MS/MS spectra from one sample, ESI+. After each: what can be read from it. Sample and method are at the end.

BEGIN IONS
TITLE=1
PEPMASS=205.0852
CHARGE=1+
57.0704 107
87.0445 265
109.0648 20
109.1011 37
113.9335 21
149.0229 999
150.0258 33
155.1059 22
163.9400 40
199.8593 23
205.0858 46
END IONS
Ion formula C12H13O3+; adduct and structure open. RT 8.7 min.

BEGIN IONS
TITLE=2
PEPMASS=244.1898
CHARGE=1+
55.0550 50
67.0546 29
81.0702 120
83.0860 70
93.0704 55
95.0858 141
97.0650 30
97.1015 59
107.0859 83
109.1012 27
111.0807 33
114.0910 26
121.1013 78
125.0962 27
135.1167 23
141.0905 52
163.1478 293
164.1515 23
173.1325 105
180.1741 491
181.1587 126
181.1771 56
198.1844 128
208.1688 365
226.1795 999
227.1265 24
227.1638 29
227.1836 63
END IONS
Peaks explained: 226.1795 C13H24NO2+, 208.1688 C13H22NO+, 180.1741 C12H22N+. Likely formula C13H25NO3 ([M+H]+, ion C13H26NO3+). Likely class: Fatty Acyls. RT 8.4 min.
Chance of each structure for C13H25NO3 [M+H]+: 13-amino-13-oxotridecanoic acid, NC(=O)CCCCCCCCCCCC(=O)O (in silico): 21%; not listed: 79%

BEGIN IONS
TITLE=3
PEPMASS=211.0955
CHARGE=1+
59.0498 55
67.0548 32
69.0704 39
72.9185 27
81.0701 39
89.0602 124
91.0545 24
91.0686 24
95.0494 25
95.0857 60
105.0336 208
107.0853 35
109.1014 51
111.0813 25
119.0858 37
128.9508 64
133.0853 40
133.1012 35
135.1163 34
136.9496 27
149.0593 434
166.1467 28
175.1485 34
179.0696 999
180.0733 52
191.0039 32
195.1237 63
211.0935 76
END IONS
Assigned ions: 179.0696 C10H11O3+, 149.0593 C9H9O2+. Likely formula C11H14O4 ([M+H]+, ion C11H15O4+). Likely class: Benzene and substituted derivatives. RT 8.8 min.

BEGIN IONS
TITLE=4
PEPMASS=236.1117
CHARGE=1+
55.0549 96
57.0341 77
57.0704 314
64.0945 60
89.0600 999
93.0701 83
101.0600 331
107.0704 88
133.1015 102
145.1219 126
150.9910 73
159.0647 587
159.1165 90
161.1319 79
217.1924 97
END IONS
Likely formula C9H14O6 ([M+NH4]+, ion C9H18NO6+). RT 9.4 min.
Chance of each structure for C9H14O6 [M+NH4]+: triacetin, CC(=O)OCC(COC(C)=O)OC(C)=O: 11%; 1,1-diacetyloxypropan-2-yl acetate, CC(=O)OC(C)C(OC(C)=O)OC(C)=O: 7%; not listed: 82%

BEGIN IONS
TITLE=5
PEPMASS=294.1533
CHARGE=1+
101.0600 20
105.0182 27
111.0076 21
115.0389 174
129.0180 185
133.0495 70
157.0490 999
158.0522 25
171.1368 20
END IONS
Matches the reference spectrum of Triethyl citrate. Formula C12H20O7, ion [M+NH4]+, structure CCOC(=O)CC(O)(CC(=O)OCC)C(=O)OCC. Class: Carboxylic acids and derivatives. RT 9.4 min.

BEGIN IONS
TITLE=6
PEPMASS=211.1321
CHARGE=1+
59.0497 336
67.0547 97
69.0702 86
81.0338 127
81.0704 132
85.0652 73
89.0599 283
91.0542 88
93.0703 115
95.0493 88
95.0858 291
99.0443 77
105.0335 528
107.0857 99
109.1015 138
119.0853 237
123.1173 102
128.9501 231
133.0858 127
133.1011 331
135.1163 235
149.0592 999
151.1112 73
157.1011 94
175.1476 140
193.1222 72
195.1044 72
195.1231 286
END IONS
Likely formula C12H18O3 ([M+H]+, ion C12H19O3+). RT 8.7 min.

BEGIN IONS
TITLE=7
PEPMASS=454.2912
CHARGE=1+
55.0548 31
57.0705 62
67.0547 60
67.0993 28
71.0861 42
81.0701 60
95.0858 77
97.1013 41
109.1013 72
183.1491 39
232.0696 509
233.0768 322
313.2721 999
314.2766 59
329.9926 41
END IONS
lysophosphatidylethanolamine; LPE 16:0; C21H44NO7P; [M+H]+. RT 9.2 min.

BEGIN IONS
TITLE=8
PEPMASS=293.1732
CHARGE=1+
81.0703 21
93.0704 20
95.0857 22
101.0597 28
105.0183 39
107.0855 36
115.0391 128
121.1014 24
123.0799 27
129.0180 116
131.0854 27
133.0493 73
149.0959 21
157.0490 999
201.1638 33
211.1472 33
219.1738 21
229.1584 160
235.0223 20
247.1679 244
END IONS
Ion formula C17H25O4+; adduct and structure open. RT 8.3 min.

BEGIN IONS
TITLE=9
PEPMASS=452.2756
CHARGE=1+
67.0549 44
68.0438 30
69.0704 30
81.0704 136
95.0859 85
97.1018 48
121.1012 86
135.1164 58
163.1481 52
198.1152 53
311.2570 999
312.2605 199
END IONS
lysophosphatidylethanolamine; LPE 16:1; C21H42NO7P; [M+H]+. RT 8.9 min.

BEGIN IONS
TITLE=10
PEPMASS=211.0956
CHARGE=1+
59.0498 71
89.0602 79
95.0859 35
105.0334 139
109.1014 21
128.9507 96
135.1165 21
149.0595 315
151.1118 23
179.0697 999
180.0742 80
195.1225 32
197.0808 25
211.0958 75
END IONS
Main product ions: 179.0697 C10H11O3+, 149.0595 C9H9O2+, 105.0334 C7H5O+. Likely formula C11H14O4 ([M+H]+, ion C11H15O4+). Likely class: Benzene and substituted derivatives. RT 9.3 min.

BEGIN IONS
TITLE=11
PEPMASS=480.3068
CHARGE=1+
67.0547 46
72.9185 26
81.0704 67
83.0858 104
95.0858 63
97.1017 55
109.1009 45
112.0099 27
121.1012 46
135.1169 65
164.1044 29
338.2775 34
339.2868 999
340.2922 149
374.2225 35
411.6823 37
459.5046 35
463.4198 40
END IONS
Lipid: LPE 18:1 (C23H46NO7P, [M+H]+). RT 9.3 min.

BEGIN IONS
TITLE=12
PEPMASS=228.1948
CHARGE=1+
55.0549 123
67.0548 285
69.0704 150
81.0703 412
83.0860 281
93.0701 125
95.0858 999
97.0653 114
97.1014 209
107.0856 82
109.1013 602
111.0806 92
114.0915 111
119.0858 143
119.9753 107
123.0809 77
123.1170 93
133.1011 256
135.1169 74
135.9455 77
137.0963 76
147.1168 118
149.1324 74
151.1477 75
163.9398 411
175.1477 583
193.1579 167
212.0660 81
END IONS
Ion formula C13H26NO2+; adduct and structure open. Likely class: Fatty Acyls. RT 8.8 min.

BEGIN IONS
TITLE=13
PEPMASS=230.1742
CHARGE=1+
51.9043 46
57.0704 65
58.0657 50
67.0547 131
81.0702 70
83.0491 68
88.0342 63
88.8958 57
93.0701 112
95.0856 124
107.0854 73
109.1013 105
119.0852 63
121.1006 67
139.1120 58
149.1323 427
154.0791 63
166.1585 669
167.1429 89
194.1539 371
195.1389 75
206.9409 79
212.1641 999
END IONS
Fragment formulas: 212.1641 C12H22NO2+, 194.1539 C12H20NO+, 166.1585 C11H20N+, 149.1323 C11H17+, 95.0856 C7H11+, 67.0547 C5H7+. Likely formula C12H23NO3 ([M+H]+, ion C12H24NO3+). Likely class: Fatty Acyls. RT 8.3 min.
Chance of each structure for C12H23NO3 [M+H]+: 12-amino-12-oxododecanoic acid, NC(=O)CCCCCCCCCCC(=O)O (in silico): 21%; not listed: 79%

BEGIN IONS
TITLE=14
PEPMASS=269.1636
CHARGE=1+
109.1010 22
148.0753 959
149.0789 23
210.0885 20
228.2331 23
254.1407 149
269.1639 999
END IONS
[M+H]+ of C17H20N2O: Michler`s ketone, CN(C)c1ccc(C(=O)c2ccc(N(C)C)cc2)cc1. Likely class: Benzene and substituted derivatives. RT 9.3 min.
Chance of each structure for C17H20N2O [M+H]+: Michler`s ketone, CN(C)c1ccc(C(=O)c2ccc(N(C)C)cc2)cc1: 96%; not listed: 4%

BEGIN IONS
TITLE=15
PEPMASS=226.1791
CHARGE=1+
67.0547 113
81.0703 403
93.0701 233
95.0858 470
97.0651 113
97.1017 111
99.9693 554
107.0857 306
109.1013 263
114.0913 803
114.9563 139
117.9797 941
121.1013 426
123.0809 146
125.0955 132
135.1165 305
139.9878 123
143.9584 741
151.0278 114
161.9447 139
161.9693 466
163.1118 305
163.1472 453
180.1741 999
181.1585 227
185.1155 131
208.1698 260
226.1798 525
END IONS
Ion formula C13H24NO2+; adduct and structure open. RT 8.4 min.

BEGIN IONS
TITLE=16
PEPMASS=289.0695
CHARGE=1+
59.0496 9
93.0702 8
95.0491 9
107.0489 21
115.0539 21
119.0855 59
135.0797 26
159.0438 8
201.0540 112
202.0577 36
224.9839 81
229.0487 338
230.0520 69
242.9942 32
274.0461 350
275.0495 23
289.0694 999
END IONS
Likely formula C15H12O6 ([M+H]+, ion C15H13O6+). RT 8.7 min.

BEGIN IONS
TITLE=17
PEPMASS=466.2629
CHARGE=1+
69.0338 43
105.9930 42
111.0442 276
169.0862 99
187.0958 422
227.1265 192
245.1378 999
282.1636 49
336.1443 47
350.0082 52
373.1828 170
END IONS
Likely formula C21H36O10 ([M+NH4]+, ion C21H40NO10+). RT 8.4 min.
Chance of each structure for C21H36O10 [M+NH4]+: CC(O)COC(=O)CCCCC(=O)OCC(C)OC(=O)CCCCC(=O)OCC(C)O (in silico): 6%; CC(COC(=O)CCCCC(=O)O)OCC(C)OCC(C)OC(=O)CCCCC(=O)O: 4%; not listed: 90%

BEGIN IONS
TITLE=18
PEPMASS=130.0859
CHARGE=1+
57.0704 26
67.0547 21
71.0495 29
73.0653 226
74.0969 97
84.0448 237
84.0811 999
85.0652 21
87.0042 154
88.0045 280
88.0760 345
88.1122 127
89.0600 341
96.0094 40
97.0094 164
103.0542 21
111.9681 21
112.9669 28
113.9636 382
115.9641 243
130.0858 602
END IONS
Ion formula C6H12NO2+; adduct and structure open. Likely class: Carboxylic acids and derivatives. RT 8.5 min.

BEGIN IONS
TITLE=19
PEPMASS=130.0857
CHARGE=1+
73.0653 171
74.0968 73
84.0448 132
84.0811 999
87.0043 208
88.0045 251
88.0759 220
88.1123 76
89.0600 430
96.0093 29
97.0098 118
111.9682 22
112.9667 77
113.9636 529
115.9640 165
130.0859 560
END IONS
Ion formula C6H12NO2+; adduct and structure open. Likely class: Carboxylic acids and derivatives. RT 9.3 min.

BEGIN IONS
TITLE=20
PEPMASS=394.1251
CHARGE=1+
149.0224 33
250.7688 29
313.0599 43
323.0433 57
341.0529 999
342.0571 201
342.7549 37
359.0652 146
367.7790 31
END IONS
No annotation. RT 8.7 min.

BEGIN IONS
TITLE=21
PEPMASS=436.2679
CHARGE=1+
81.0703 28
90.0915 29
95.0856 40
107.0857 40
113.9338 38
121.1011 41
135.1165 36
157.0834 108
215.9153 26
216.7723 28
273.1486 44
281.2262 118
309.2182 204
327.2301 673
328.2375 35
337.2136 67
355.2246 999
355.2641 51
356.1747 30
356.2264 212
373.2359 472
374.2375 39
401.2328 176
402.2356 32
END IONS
Likely formula C24H34O6 ([M+NH4]+, ion C24H38NO6+). RT 9.0 min.
Chance of each structure for C24H34O6 [M+NH4]+: CC(C)C1=CC23CCC4C(C)(C(=O)O)CCCC4(C)C2CC1C(C(=O)O)C3C(=O)O: 36%; CC(C)C1=CC23CCC4C(C)(C(=O)O)CCCC4(C)C2CC1C(OC=O)C3C(=O)O: 6%; CC(C)C12C=C3C(CC4C(C)(C(=O)O)CCCC4(C)C3CC1)C(C(=O)O)C2C(=O)O: 4%; not listed: 54%

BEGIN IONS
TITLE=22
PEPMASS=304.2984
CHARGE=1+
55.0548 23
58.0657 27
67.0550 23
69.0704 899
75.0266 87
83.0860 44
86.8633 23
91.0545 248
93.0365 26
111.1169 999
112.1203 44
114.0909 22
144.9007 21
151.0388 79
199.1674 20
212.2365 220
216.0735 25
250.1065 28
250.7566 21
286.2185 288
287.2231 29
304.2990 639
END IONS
Fragments: 111.1169 C8H15+, 69.0704 C5H9+. [M]+ of C21H38N: Benzododecinium, CCCCCCCCCCCC[N+](C)(C)Cc1ccccc1, or an isomer much like it. Likely class: Benzene and substituted derivatives. RT 8.3 min.
Chance of each structure for C21H38N [M]+: Benzododecinium, CCCCCCCCCCCC[N+](C)(C)Cc1ccccc1: 92%; not listed: 8%

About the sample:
Listed for the study as a whole: Bacteria, Fungi
Instrument: Q Exactive Plus
Study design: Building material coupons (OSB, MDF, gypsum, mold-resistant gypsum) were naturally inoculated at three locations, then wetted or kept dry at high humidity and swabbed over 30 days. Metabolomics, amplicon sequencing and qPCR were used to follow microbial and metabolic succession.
Material: building material coupon swab
Setting: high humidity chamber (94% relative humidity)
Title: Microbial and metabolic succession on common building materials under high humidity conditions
Tags: metabolomics, built environment
